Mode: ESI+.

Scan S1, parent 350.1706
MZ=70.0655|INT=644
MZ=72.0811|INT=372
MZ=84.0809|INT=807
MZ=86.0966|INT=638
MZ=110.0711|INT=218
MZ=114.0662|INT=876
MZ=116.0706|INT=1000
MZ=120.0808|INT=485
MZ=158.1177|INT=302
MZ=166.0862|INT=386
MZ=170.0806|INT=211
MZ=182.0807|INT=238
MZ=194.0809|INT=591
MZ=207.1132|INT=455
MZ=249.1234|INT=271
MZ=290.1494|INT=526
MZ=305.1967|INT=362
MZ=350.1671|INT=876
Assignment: Unassigned. Eluted at 125 s.

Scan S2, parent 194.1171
MZ=55.0547|INT=79 [C4H7+]
MZ=58.0656|INT=102 [C3H8N+]
MZ=84.0809|INT=94 [C5H10N+]
MZ=91.0543|INT=105 [C7H7+]
MZ=93.0699|INT=73 [C7H9+]
MZ=94.0652|INT=211 [C6H8N+]
MZ=101.0597|INT=87 [C5H9O2+]
MZ=105.0699|INT=89 [C8H9+]
MZ=131.0855|INT=68 [C10H11+]
MZ=133.1011|INT=396
MZ=134.1046|INT=61
MZ=135.0440|INT=341 [C8H7O2+]
MZ=135.1166|INT=92 [C10H15+]
MZ=138.0659|INT=104
MZ=147.0635|INT=86
MZ=147.1168|INT=77
MZ=176.1067|INT=93 [C11H14NO+]
MZ=194.1174|INT=1000 [C11H16NO2+ (precursor)]
Assignment: Ion formula C11H16NO2+; adduct and structure open. (p = 0.94). Eluted at 126 s.

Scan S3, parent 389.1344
MZ=70.0654|INT=55 [C4H8N+]
MZ=72.0811|INT=28
MZ=84.0809|INT=79 [C5H10N+]
MZ=86.0965|INT=181 [C5H12N+]
MZ=116.0705|INT=46 [C5H10NO2+]
MZ=126.0548|INT=47 [C6H8NO2+]
MZ=130.0863|INT=22
MZ=150.0547|INT=28
MZ=164.0343|INT=433 [C8H6NO3+]
MZ=165.0378|INT=32
MZ=173.1285|INT=111
MZ=178.0498|INT=71 [C9H8NO3+]
MZ=189.1234|INT=60
MZ=201.1235|INT=52
MZ=206.0447|INT=41 [C10H8NO4+]
MZ=224.0555|INT=1000 [C10H10NO5+]
MZ=225.0588|INT=111
Assignment: Likely formula C19H20N2O7 ([M+H]+, ion C19H21N2O7+). Likely class: Carboxylic acids and derivatives. (p = 0.93). Eluted at 126 s.

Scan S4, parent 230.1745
MZ=55.0547|INT=88 [C4H7+]
MZ=69.0701|INT=66 [C5H9+]
MZ=72.0810|INT=111 [C4H10N+]
MZ=84.0809|INT=95 [C5H10N+]
MZ=86.0965|INT=1000 [C5H12N+]
MZ=93.0699|INT=62 [C7H9+]
MZ=95.0855|INT=86 [C7H11+]
MZ=100.0756|INT=259 [C5H10NO+]
MZ=101.0597|INT=190 [C5H9O2+]
MZ=112.0756|INT=55 [C6H10NO+]
MZ=130.1226|INT=190 [C7H16NO+]
MZ=135.0803|INT=65 [C9H11O+]
MZ=184.0870|INT=79
MZ=184.1330|INT=88 [C10H18NO2+]
MZ=212.0375|INT=165
MZ=212.1642|INT=586 [C12H22NO2+]
MZ=213.1677|INT=95
MZ=230.1743|INT=496 [C12H24NO3+ (precursor)]
Assignment: Ion formula C12H24NO3+; adduct and structure open. (p = 0.99). Eluted at 128 s.

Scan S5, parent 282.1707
MZ=70.0655|INT=136 [C4H8N+]
MZ=82.0653|INT=787 [C5H8N+]
MZ=84.0809|INT=1000 [C5H10N+]
MZ=86.0965|INT=87 [C5H12N+]
MZ=98.0600|INT=93 [C5H8NO+]
MZ=130.0863|INT=273 [C6H12NO2+]
MZ=136.0756|INT=124 [C8H10NO+]
MZ=154.1228|INT=83 [C9H16NO+]
MZ=173.0958|INT=77 [C12H13O+]
MZ=201.1270|INT=77 [C14H17O+]
MZ=202.1591|INT=80 [C14H20N+]
MZ=219.1379|INT=71 [C14H19O2+]
MZ=219.1856|INT=247
MZ=237.1960|INT=513
MZ=247.1320|INT=252 [C15H19O3+]
MZ=264.1588|INT=248 [C15H22NO3+]
MZ=265.1439|INT=104 [C15H21O4+]
MZ=282.1697|INT=841 [C15H24NO4+ (precursor)]
Assignment: Ion formula C15H24NO4+; adduct and structure open. (p = 0.99). Eluted at 128 s.

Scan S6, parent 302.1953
MZ=55.0547|INT=57 [C4H7+]
MZ=83.0492|INT=37 [C5H7O+]
MZ=84.0809|INT=61 [C5H10N+]
MZ=100.0757|INT=106 [C5H10NO+]
MZ=101.0597|INT=143 [C5H9O2+]
MZ=112.0757|INT=487 [C6H10NO+]
MZ=113.0790|INT=30
MZ=121.1011|INT=28
MZ=140.0705|INT=424 [C7H10NO2+]
MZ=141.0740|INT=33
MZ=149.0962|INT=43 [C10H13O+]
MZ=166.1227|INT=55 [C10H16NO+]
MZ=184.1331|INT=136 [C10H18NO2+]
MZ=202.1436|INT=38 [C10H20NO3+]
MZ=238.1802|INT=58 [C14H24NO2+]
MZ=266.1747|INT=282 [C15H24NO3+]
MZ=267.1782|INT=54
MZ=302.1956|INT=1000 [C15H28NO5+ (precursor)]
Assignment: Likely formula C15H27NO5 ([M+H]+, ion C15H28NO5+). (p = 0.91). Eluted at 129 s.

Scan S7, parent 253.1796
MZ=81.0700|INT=477 [C6H9+]
MZ=93.0699|INT=183 [C7H9+]
MZ=95.0855|INT=1000 [C7H11+]
MZ=107.0855|INT=467 [C8H11+]
MZ=109.1012|INT=669 [C8H13+]
MZ=119.0855|INT=361 [C9H11+]
MZ=121.1011|INT=177
MZ=123.1167|INT=215 [C9H15+]
MZ=133.1011|INT=240
MZ=135.1167|INT=216 [C10H15+]
MZ=173.1324|INT=226 [C13H17+]
MZ=175.1480|INT=366 [C13H19+]
MZ=189.1637|INT=177 [C14H21+]
MZ=191.1429|INT=381 [C13H19O+]
MZ=217.1588|INT=286 [C15H21O+]
MZ=223.1693|INT=585 [C14H23O2+]
MZ=235.1692|INT=984 [C15H23O2+]
MZ=236.1725|INT=188
Assignment: Likely formula C15H24O3 ([M+H]+, ion C15H25O3+). (p = 0.88). Eluted at 129 s.

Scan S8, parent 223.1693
MZ=67.0546|INT=105 [C5H7+]
MZ=81.0700|INT=515 [C6H9+]
MZ=82.0733|INT=34
MZ=83.0857|INT=47 [C6H11+]
MZ=93.0699|INT=77 [C7H9+]
MZ=95.0855|INT=1000 [C7H11+]
MZ=96.0888|INT=73
MZ=99.0804|INT=37
MZ=107.0855|INT=323 [C8H11+]
MZ=109.1012|INT=352 [C8H13+]
MZ=121.1011|INT=89
MZ=123.1168|INT=302 [C9H15+]
MZ=163.1481|INT=278 [C12H19+]
MZ=164.1515|INT=41
MZ=177.1638|INT=57 [C13H21+]
MZ=187.1480|INT=74 [C14H19+]
MZ=205.1587|INT=106 [C14H21O+]
MZ=223.1691|INT=275 [C14H23O2+ (precursor)]
Assignment: Ion formula C14H23O2+; adduct and structure open. (p = 1.00). Eluted at 129 s.

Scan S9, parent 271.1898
MZ=81.0700|INT=328 [C6H9+]
MZ=95.0855|INT=601 [C7H11+]
MZ=107.0855|INT=433 [C8H11+]
MZ=109.1012|INT=255 [C8H13+]
MZ=119.0855|INT=331 [C9H11+]
MZ=121.1011|INT=176
MZ=123.1168|INT=207 [C9H15+]
MZ=133.1011|INT=206
MZ=135.1168|INT=186 [C10H15+]
MZ=163.1481|INT=146 [C12H19+]
MZ=173.1325|INT=250 [C13H17+]
MZ=175.1481|INT=286 [C13H19+]
MZ=217.1588|INT=274 [C15H21O+]
MZ=223.1694|INT=853 [C14H23O2+]
MZ=224.1727|INT=153
MZ=235.1693|INT=1000 [C15H23O2+]
MZ=236.1726|INT=208
MZ=253.1800|INT=146 [C15H25O3+]
Assignment: Likely formula C15H26O4 ([M+H]+, ion C15H27O4+). (p = 0.91). Eluted at 129 s.
Structure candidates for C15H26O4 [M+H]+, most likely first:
  CC1CCC2C(C)(C)CC(C)(CO)C2(O)C1C(=O)O: 5%
  CC1(CO)C(O)CCC2(C)C1CCCC21OCCO1: 5%
  none of these: 90%

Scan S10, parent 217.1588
MZ=105.0699|INT=72 [C8H9+]
MZ=119.0855|INT=909 [C9H11+]
MZ=120.0889|INT=89
MZ=125.0962|INT=57 [C8H13O+]
MZ=131.0854|INT=61 [C10H11+]
MZ=133.1012|INT=564
MZ=134.1045|INT=61
MZ=143.0855|INT=58 [C11H11+]
MZ=145.1011|INT=166 [C11H13+]
MZ=147.1168|INT=51 [C11H15+]
MZ=153.0910|INT=150
MZ=157.1012|INT=81 [C12H13+]
MZ=159.1169|INT=57 [C12H15+]
MZ=171.1170|INT=55 [C13H15+]
MZ=173.1325|INT=1000 [C13H17+]
MZ=174.1358|INT=153
MZ=199.1482|INT=182 [C15H19+]
MZ=217.1589|INT=561 [C15H21O+ (precursor)]
Assignment: Ion formula C15H21O+; adduct and structure open. (p = 1.00). Eluted at 130 s.

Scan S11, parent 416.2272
MZ=70.0654|INT=231
MZ=72.0811|INT=180
MZ=84.0809|INT=283
MZ=86.0965|INT=372
MZ=99.0441|INT=273 [C5H7O2+]
MZ=116.0707|INT=221
MZ=119.0855|INT=209 [C9H11+]
MZ=202.1073|INT=372 [C9H16NO4+]
MZ=216.1233|INT=199 [C10H18NO4+]
MZ=271.1688|INT=380 [C18H23O2+]
MZ=289.1790|INT=364 [C18H25O3+]
MZ=317.1745|INT=791 [C19H25O4+]
MZ=345.1698|INT=645 [C20H25O5+]
MZ=346.1729|INT=178
MZ=363.1804|INT=630 [C20H27O6+]
MZ=381.1907|INT=1000 [C20H29O7+]
MZ=382.1942|INT=263
MZ=416.2283|INT=193 [C20H34NO8+ (precursor)]
Assignment: Ion formula C20H34NO8+; adduct and structure open. (p = 0.99). Eluted at 130 s.

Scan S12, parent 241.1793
MZ=67.0546|INT=84 [C5H7+]
MZ=81.0700|INT=448 [C6H9+]
MZ=84.0809|INT=61
MZ=93.0699|INT=72 [C7H9+]
MZ=95.0855|INT=1000 [C7H11+]
MZ=96.0889|INT=74
MZ=107.0855|INT=319 [C8H11+]
MZ=109.1012|INT=302 [C8H13+]
MZ=121.1011|INT=77
MZ=123.1168|INT=336 [C9H15+]
MZ=141.0910|INT=63 [C8H13O2+]
MZ=163.1482|INT=325 [C12H19+]
MZ=177.1637|INT=70 [C13H21+]
MZ=187.1482|INT=90 [C14H19+]
MZ=205.1588|INT=158 [C14H21O+]
MZ=223.0847|INT=64
MZ=223.1694|INT=929 [C14H23O2+]
MZ=224.1729|INT=183
Assignment: Likely formula C14H24O3 ([M+H]+, ion C14H25O3+). (p = 0.71). Eluted at 130 s.

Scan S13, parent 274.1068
MZ=70.0655|INT=75 [C4H8N+]
MZ=72.0811|INT=18
MZ=84.0809|INT=51 [C5H10N+]
MZ=86.0966|INT=25
MZ=95.0856|INT=20
MZ=107.0491|INT=23
MZ=126.0550|INT=27 [C6H8NO2+]
MZ=137.0475|INT=25
MZ=199.0944|INT=25
MZ=201.0905|INT=39 [C13H13O2+]
MZ=221.1536|INT=22
MZ=228.1021|INT=604 [C14H14NO2+]
MZ=229.1055|INT=112
MZ=238.1801|INT=17
MZ=245.1004|INT=30
MZ=256.0969|INT=40 [C15H14NO3+]
MZ=256.1907|INT=57
MZ=274.1071|INT=1000 [C15H16NO4+ (precursor)]
Assignment: Likely formula C15H15NO4 ([M+H]+, ion C15H16NO4+). Likely class: Carboxylic acids and derivatives. (p = 0.88). Eluted at 131 s.

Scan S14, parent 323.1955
MZ=55.0548|INT=71 [C4H7+]
MZ=70.0655|INT=97 [C4H8N+]
MZ=72.0811|INT=105 [C4H10N+]
MZ=83.0493|INT=51 [C5H7O+]
MZ=84.0809|INT=171 [C5H10N+]
MZ=86.0966|INT=105 [C5H12N+]
MZ=101.0598|INT=135 [C5H9O2+]
MZ=114.0664|INT=45
MZ=116.0707|INT=72 [C5H10NO2+]
MZ=130.0861|INT=43 [C6H12NO2+]
MZ=136.0757|INT=65 [C8H10NO+]
MZ=181.0972|INT=345 [C9H13N2O2+]
MZ=205.1340|INT=60 [C12H17N2O+]
MZ=223.1446|INT=143 [C12H19N2O2+]
MZ=240.1712|INT=42
MZ=301.0692|INT=41
MZ=306.1713|INT=49 [C17H24NO4+]
MZ=323.1965|INT=1000 [C17H27N2O4+ (precursor)]
Assignment: Ion formula probably C17H27N2O4+. (p = 0.56). Eluted at 131 s.

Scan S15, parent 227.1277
MZ=119.0855|INT=51 [C9H11+]
MZ=121.1011|INT=1000
MZ=122.1044|INT=109
MZ=131.0854|INT=26
MZ=135.1167|INT=44 [C10H15+]
MZ=145.1011|INT=36
MZ=149.0960|INT=45 [C10H13O+]
MZ=163.1117|INT=229 [C11H15O+]
MZ=164.1151|INT=31
MZ=181.1222|INT=139 [C11H17O2+]
MZ=191.1065|INT=207 [C12H15O2+]
MZ=192.1099|INT=31
MZ=209.1171|INT=54 [C12H17O3+]
MZ=227.1278|INT=95 [C12H19O4+ (precursor)]
Assignment: Ion formula C12H19O4+; adduct and structure open. (p = 1.00). Eluted at 132 s.

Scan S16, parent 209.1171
MZ=67.0545|INT=28
MZ=79.0544|INT=48 [C6H7+]
MZ=81.0699|INT=21
MZ=93.0698|INT=61 [C7H9+]
MZ=107.0854|INT=39
MZ=119.0855|INT=98 [C9H11+]
MZ=121.1011|INT=1000
MZ=122.1043|INT=109
MZ=131.0854|INT=73 [C10H11+]
MZ=135.1167|INT=155 [C10H15+]
MZ=145.1011|INT=109 [C11H13+]
MZ=149.0960|INT=122 [C10H13O+]
MZ=163.1117|INT=460 [C11H15O+]
MZ=164.1151|INT=63
MZ=191.1065|INT=267 [C12H15O2+]
MZ=192.1098|INT=42
MZ=209.1173|INT=29 [C12H17O3+ (precursor)]
Assignment: Ion formula C12H17O3+; adduct and structure open. (p = 1.00). Eluted at 132 s.

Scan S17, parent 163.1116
MZ=67.0546|INT=91 [C5H7+]
MZ=79.0544|INT=243 [C6H7+]
MZ=81.0700|INT=107 [C6H9+]
MZ=91.0542|INT=78 [C7H7+]
MZ=93.0699|INT=286 [C7H9+]
MZ=107.0855|INT=219 [C8H11+]
MZ=117.0699|INT=61 [C9H9+]
MZ=119.0855|INT=420 [C9H11+]
MZ=121.0410|INT=108
MZ=121.1012|INT=243
MZ=130.0463|INT=138
MZ=135.1167|INT=461 [C10H15+]
MZ=136.1202|INT=57
MZ=139.9821|INT=66
MZ=142.0463|INT=124
MZ=145.1011|INT=200 [C11H13+]
MZ=151.0516|INT=69
MZ=163.1118|INT=1000 [C11H15O+ (precursor)]
Assignment: Ion formula C11H15O+; adduct and structure open. (p = 1.00) Possibly an in-source product of S15. Eluted at 133 s.

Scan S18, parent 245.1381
MZ=119.0855|INT=60 [C9H11+]
MZ=121.1011|INT=1000
MZ=122.1044|INT=115
MZ=131.0854|INT=31
MZ=135.1167|INT=43 [C10H15+]
MZ=145.1011|INT=36
MZ=149.0961|INT=52 [C10H13O+]
MZ=163.1118|INT=220 [C11H15O+]
MZ=164.1151|INT=31
MZ=181.1222|INT=152 [C11H17O2+]
MZ=182.1257|INT=21
MZ=191.1066|INT=247 [C12H15O2+]
MZ=192.1098|INT=39
MZ=209.1171|INT=79 [C12H17O3+]
MZ=227.1278|INT=132 [C12H19O4+]
MZ=228.1312|INT=21
Assignment: Likely formula C12H20O5 ([M+H]+, ion C12H21O5+). (p = 0.99). Eluted at 133 s.

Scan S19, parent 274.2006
MZ=55.0547|INT=51 [C4H7+]
MZ=69.0702|INT=22 [C5H9+]
MZ=70.0654|INT=57 [C4H8N+]
MZ=72.0810|INT=20 [C4H10N+]
MZ=83.0492|INT=34 [C5H7O+]
MZ=84.0809|INT=65 [C5H10N+]
MZ=100.0757|INT=39 [C5H10NO+]
MZ=101.0597|INT=133 [C5H9O2+]
MZ=112.0757|INT=96 [C6H10NO+]
MZ=121.1012|INT=19
MZ=156.1384|INT=76 [C9H18NO+]
MZ=174.1488|INT=55 [C9H20NO2+]
MZ=210.1853|INT=43 [C13H24NO+]
MZ=228.1020|INT=35
MZ=238.1801|INT=134 [C14H24NO2+]
MZ=239.1836|INT=23
MZ=256.1905|INT=49 [C14H26NO3+]
MZ=274.2009|INT=1000 [C14H28NO4+ (precursor)]
Assignment: Likely formula C14H27NO4 ([M+H]+, ion C14H28NO4+). Likely class: Fatty Acyls. (p = 0.95). Eluted at 133 s.
Structure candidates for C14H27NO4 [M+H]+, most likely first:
  O=C(O)CCCCCCCCNCCCCC(=O)O (in silico): 16%
  none of these: 84%

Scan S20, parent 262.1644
MZ=119.0855|INT=51 [C9H11+]
MZ=121.1011|INT=1000
MZ=122.1044|INT=111
MZ=135.1167|INT=28
MZ=145.1011|INT=28
MZ=149.0961|INT=36
MZ=163.1118|INT=212 [C11H15O+]
MZ=164.1152|INT=28
MZ=181.1223|INT=248 [C11H17O2+]
MZ=182.1256|INT=32
MZ=191.1066|INT=311 [C12H15O2+]
MZ=192.1099|INT=48
MZ=209.1172|INT=171 [C12H17O3+]
MZ=210.1206|INT=26
MZ=227.1279|INT=532 [C12H19O4+]
MZ=228.1312|INT=84
Assignment: Likely formula C12H20O5 ([M+NH4]+, ion C12H24NO5+). (p = 0.98). Eluted at 133 s.

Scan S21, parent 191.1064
MZ=67.0546|INT=73 [C5H7+]
MZ=79.0544|INT=125 [C6H7+]
MZ=91.0542|INT=60 [C7H7+]
MZ=93.0699|INT=135 [C7H9+]
MZ=107.0855|INT=117 [C8H11+]
MZ=119.0855|INT=170 [C9H11+]
MZ=121.1011|INT=69
MZ=131.0855|INT=327 [C10H11+]
MZ=135.1167|INT=373 [C10H15+]
MZ=136.1201|INT=48
MZ=145.1012|INT=268 [C11H13+]
MZ=146.0600|INT=300
MZ=147.0804|INT=50 [C10H11O+]
MZ=149.0961|INT=215 [C10H13O+]
MZ=163.1118|INT=1000 [C11H15O+]
MZ=164.1151|INT=133
MZ=173.0961|INT=72 [C12H13O+]
MZ=191.1065|INT=277 [C12H15O2+ (precursor)]
Assignment: Ion formula C12H15O2+; adduct and structure open. (p = 1.00). Eluted at 133 s.

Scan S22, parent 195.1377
MZ=57.0704|INT=25
MZ=67.0545|INT=24
MZ=79.0544|INT=107 [C6H7+]
MZ=81.0700|INT=30
MZ=83.0493|INT=25
MZ=93.0699|INT=125 [C7H9+]
MZ=95.0855|INT=21
MZ=107.0855|INT=66 [C8H11+]
MZ=125.0597|INT=46 [C7H9O2+]
MZ=133.1012|INT=96
MZ=135.1167|INT=1000 [C10H15+]
MZ=136.1201|INT=122
MZ=139.0752|INT=28
MZ=149.1325|INT=54 [C11H17+]
MZ=159.1168|INT=25
MZ=177.1273|INT=74 [C12H17O+]
MZ=195.1377|INT=63 [C12H19O2+ (precursor)]
Assignment: Ion formula C12H19O2+; adduct and structure open. (p = 1.00). Eluted at 134 s.

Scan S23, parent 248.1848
MZ=79.0544|INT=28
MZ=93.0699|INT=38
MZ=107.0855|INT=27
MZ=121.1012|INT=32
MZ=125.0597|INT=33
MZ=133.1012|INT=97
MZ=135.1168|INT=1000 [C10H15+]
MZ=136.1202|INT=130
MZ=139.0753|INT=25
MZ=149.1326|INT=55 [C11H17+]
MZ=159.1169|INT=25
MZ=177.1274|INT=125 [C12H17O+]
MZ=195.1379|INT=216 [C12H19O2+]
MZ=196.1413|INT=30
MZ=212.1183|INT=29
MZ=213.1482|INT=67 [C12H21O3+]
MZ=230.1288|INT=159
MZ=231.1373|INT=75
Assignment: Likely formula C12H22O4 ([M+NH4]+, ion C12H26NO4+). (p = 0.98). Eluted at 135 s.

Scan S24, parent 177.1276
MZ=58.0656|INT=411
MZ=79.0544|INT=89 [C6H7+]
MZ=81.0701|INT=100 [C6H9+]
MZ=91.0543|INT=395 [C7H7+]
MZ=93.0700|INT=181 [C7H9+]
MZ=107.0856|INT=167 [C8H11+]
MZ=114.0332|INT=85
MZ=117.0698|INT=91 [C9H9+]
MZ=119.0492|INT=1000 [C8H7O+]
MZ=121.1013|INT=91
MZ=123.0384|INT=120
MZ=131.0855|INT=154 [C10H11+]
MZ=133.1012|INT=808
MZ=134.1046|INT=94
MZ=135.1168|INT=555 [C10H15+]
MZ=149.1326|INT=149 [C11H17+]
MZ=159.1169|INT=218 [C12H15+]
MZ=177.1273|INT=487 [C12H17O+ (precursor)]
Assignment: Ion formula C12H17O+; adduct and structure open. (p = 1.00). Eluted at 135 s.

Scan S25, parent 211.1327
MZ=69.0702|INT=127 [C5H9+ from *CC=CCC]
MZ=81.0700|INT=62 [C6H9+]
MZ=91.0542|INT=95 [C7H7+]
MZ=93.0699|INT=116 [C7H9+]
MZ=105.0698|INT=111 [C8H9+]
MZ=107.0855|INT=68 [C8H11+]
MZ=109.0647|INT=98 [C7H9O+]
MZ=131.0854|INT=71 [C10H11+]
MZ=133.1011|INT=1000
MZ=134.1044|INT=124
MZ=137.0596|INT=84 [C8H9O2+]
MZ=147.1167|INT=246 [C11H15+]
MZ=151.1117|INT=746 [C10H15O+ from *C1CCC(=O)C1CC=CCC]
MZ=152.1150|INT=91
MZ=155.0701|INT=213 [C8H11O3+ from *CC1C(=O)CCC1CC(=O)O]
MZ=175.1116|INT=124 [C12H15O+]
MZ=193.1220|INT=285 [C12H17O2+]
MZ=211.1324|INT=217 [C12H19O3+ (precursor)]
Assignment: C12H18O3, seen as [M+H]+. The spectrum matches Jasmonic acid, C1CC(=O)C(CC=CCC)C1CC(=O)O (MSI level 2). Class: Lipids and lipid-like molecules / Fatty Acyls. Eluted at 136 s.

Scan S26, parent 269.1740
MZ=81.0700|INT=133 [C6H9+]
MZ=93.0699|INT=119 [C7H9+]
MZ=95.0855|INT=146 [C7H11+]
MZ=107.0855|INT=119 [C8H11+]
MZ=109.1012|INT=127 [C8H13+]
MZ=132.0767|INT=97
MZ=133.1011|INT=141
MZ=135.0804|INT=157 [C9H11O+]
MZ=152.0705|INT=81
MZ=173.1324|INT=104 [C13H17+]
MZ=179.1066|INT=224 [C11H15O2+]
MZ=193.1222|INT=127 [C12H17O2+]
MZ=197.1171|INT=295 [C11H17O3+]
MZ=205.1586|INT=97 [C14H21O+]
MZ=233.1536|INT=208 [C15H21O2+]
MZ=247.0261|INT=120
MZ=251.1635|INT=276 [C15H23O3+]
MZ=269.1740|INT=1000 [C15H25O4+ (precursor)]
Assignment: The ion is best explained as C15H25O4+. Eluted at 136 s.

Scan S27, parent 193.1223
MZ=55.0547|INT=59 [C4H7+]
MZ=58.0656|INT=38
MZ=91.0543|INT=103 [C7H7+]
MZ=93.0699|INT=34
MZ=94.0651|INT=221
MZ=101.0597|INT=75 [C5H9O2+]
MZ=105.0699|INT=117 [C8H9+]
MZ=107.0855|INT=54 [C8H11+]
MZ=108.0808|INT=33
MZ=119.0855|INT=55 [C9H11+]
MZ=131.0855|INT=69 [C10H11+]
MZ=133.1012|INT=1000
MZ=134.1045|INT=121
MZ=135.0440|INT=100 [C8H7O2+]
MZ=147.1168|INT=248 [C11H15+]
MZ=165.1275|INT=31
MZ=175.1116|INT=101 [C12H15O+]
MZ=193.1222|INT=194 [C12H17O2+ (precursor)]
Assignment: Ion formula C12H17O2+; adduct and structure open. (p = 1.00). Eluted at 136 s.
Structure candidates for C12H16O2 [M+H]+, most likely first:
  CC(=O)OC1CC2CC1C1CC=CC21: 11%
  C=C(C)C1C=CC2(C)OC(=O)CC2C1: 6%
  none of these: 83%

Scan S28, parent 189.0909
MZ=67.0546|INT=46 [C5H7+]
MZ=72.0811|INT=59
MZ=91.0543|INT=212 [C7H7+]
MZ=105.0699|INT=108 [C8H9+]
MZ=117.0699|INT=176 [C9H9+]
MZ=118.0862|INT=31
MZ=119.0855|INT=106 [C9H11+]
MZ=120.0808|INT=46
MZ=128.0621|INT=39
MZ=133.0649|INT=66 [C9H9O+]
MZ=133.1012|INT=229
MZ=143.0856|INT=201 [C11H11+]
MZ=145.1013|INT=72 [C11H13+]
MZ=147.0805|INT=120 [C10H11O+]
MZ=161.0962|INT=1000 [C11H13O+]
MZ=162.0997|INT=138
MZ=171.0804|INT=56 [C12H11O+]
MZ=189.0910|INT=498 [C12H13O2+ (precursor)]
Assignment: Ion formula C12H13O2+; adduct and structure open. (p = 1.00). Eluted at 137 s.

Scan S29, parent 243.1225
MZ=91.0542|INT=62 [C7H7+]
MZ=117.0698|INT=61 [C9H9+]
MZ=119.0855|INT=752 [C9H11+]
MZ=120.0888|INT=77
MZ=125.0597|INT=59 [C7H9O2+]
MZ=133.1011|INT=182
MZ=137.0960|INT=202 [C9H13O+]
MZ=147.0804|INT=75 [C10H11O+]
MZ=161.0962|INT=366 [C11H13O+]
MZ=162.0994|INT=51
MZ=165.0910|INT=600 [C10H13O2+]
MZ=166.0944|INT=77
MZ=179.1066|INT=1000 [C11H15O2+]
MZ=180.1100|INT=142
MZ=189.0909|INT=153 [C12H13O2+]
MZ=207.1016|INT=203 [C12H15O3+]
MZ=208.1050|INT=31
MZ=225.1122|INT=135 [C12H17O4+]
Assignment: Ion formula C12H19O5+; adduct and structure open. (p = 1.00). Eluted at 137 s.

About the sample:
Source: Mus musculus
Mass spectrometer: Q Exactive
Study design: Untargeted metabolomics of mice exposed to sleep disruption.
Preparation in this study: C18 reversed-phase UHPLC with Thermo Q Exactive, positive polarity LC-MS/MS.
Strain: C57BL/6N
Method: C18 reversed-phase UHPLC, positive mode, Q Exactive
Treatment: sleep disruption (group not specified)
Study: ONR MouseStudy
Keywords: Sleep disruption
